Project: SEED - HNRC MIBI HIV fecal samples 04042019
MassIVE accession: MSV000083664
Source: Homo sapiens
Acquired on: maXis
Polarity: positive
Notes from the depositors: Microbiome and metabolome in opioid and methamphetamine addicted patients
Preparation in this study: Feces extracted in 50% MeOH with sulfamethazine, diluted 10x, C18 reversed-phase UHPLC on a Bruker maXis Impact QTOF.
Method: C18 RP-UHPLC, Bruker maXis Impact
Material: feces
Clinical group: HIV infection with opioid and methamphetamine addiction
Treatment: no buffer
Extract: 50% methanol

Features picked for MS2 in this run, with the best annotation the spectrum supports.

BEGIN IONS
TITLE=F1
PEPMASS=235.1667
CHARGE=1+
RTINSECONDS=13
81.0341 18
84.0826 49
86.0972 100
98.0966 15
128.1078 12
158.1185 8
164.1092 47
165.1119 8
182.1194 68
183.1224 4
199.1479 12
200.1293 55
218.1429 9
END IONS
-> Likely formula C10H22N2O4 ([M+H]+, ion C10H23N2O4+). Class: Organooxygen compounds. (p = 0.93).
Fragment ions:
- m/z 81.0341 C5H5O+ loss of C5H18N2O3
- m/z 86.0972 C5H12N+ loss of C5H11NO4
- m/z 98.0966 C6H12N+ loss of C4H11NO4
- m/z 128.1078 C7H14NO+ loss of C3H9NO3
- m/z 158.1185 C8H16NO2+ loss of C2H7NO2
- m/z 182.1194 C10H16NO2+ loss of 2 H2O + NH3
- m/z 200.1293 C10H18NO3+ loss of H2O + NH3
Structure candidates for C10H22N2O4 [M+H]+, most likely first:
- 1-(5-aminopentylamino)-3,4,5-trihydroxypentan-2-one, NCCCCCNCC(=O)C(O)C(O)CO (0.39)
- NCCCCCNCC1OC(O)C(O)C1O (in silico) (0.03)
- none of these (0.58)

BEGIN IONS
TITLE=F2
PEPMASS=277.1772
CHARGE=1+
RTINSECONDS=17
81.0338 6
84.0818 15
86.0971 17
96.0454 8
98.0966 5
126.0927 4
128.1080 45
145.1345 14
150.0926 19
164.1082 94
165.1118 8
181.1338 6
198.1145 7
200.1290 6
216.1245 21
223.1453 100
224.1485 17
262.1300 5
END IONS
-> Likely formula C12H24N2O5 ([M+H]+, ion C12H25N2O5+). (p = 0.90).
Fragment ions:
- m/z 81.0338 C5H5O+ loss of C7H20N2O4
- m/z 84.0818 C5H10N+ loss of C7H15NO5
- m/z 86.0971 C5H12N+ loss of C7H13NO5
- m/z 96.0454 C5H6NO+ loss of C7H19NO4
- m/z 98.0966 C6H12N+ loss of C6H13NO5
- m/z 126.0927 C7H12NO+ loss of C5H13NO4
- m/z 128.1080 C7H14NO+ loss of C5H11NO4
- m/z 145.1345 C7H17N2O+ loss of C5H8O4
- m/z 150.0926 C9H12NO+ loss of C3H13NO4
- m/z 164.1082 C10H14NO+ loss of C2H11NO4
- m/z 181.1338 C10H17N2O+ loss of C2H8O4
- m/z 198.1145 C10H16NO3+ loss of C2H9NO2
- m/z 200.1290 C10H18NO3+ loss of C2H7NO2
- m/z 216.1245 C10H18NO4+ loss of C2H7NO
- m/z 223.1453 C12H19N2O2+ loss of 3 H2O
Structure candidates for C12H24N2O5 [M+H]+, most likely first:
- CC(=O)NCCCCCNCC(=O)C(O)C(O)CO (in silico) (0.14)
- CC(=O)NCCCCCNCC1(O)OCC(O)C1O (in silico) (0.04)
- CC(=O)NCCCCCNCC1OC(O)C(O)C1O (in silico) (0.03)
- none of these (0.79)

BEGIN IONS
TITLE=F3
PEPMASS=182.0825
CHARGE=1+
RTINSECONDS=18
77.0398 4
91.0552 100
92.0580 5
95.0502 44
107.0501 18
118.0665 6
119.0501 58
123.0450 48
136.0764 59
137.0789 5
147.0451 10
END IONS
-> C9H11NO3, seen as [M+H]+. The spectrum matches Tyrosine, NC(Cc1ccc(O)cc1)C(=O)O (MSI level 2). A positional isomer or stereoisomer could give the same spectrum.
Fragment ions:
- m/z 77.0398 C6H5+ phenyl
- m/z 91.0552 C7H7+ benzyl/tropylium
- m/z 95.0502 C6H7O+ (*c1ccc(O)cc1)
- m/z 107.0501 C7H7O+ hydroxybenzyl
- m/z 118.0665 C8H8N+ loss of CH2O2 + H2O
- m/z 119.0501 C8H7O+ loss of CH5NO2
- m/z 123.0450 C7H7O2+ loss of C2H5NO
- m/z 136.0764 C8H10NO+ tyrosine immonium
- m/z 147.0451 C9H7O2+ loss of H2O + NH3
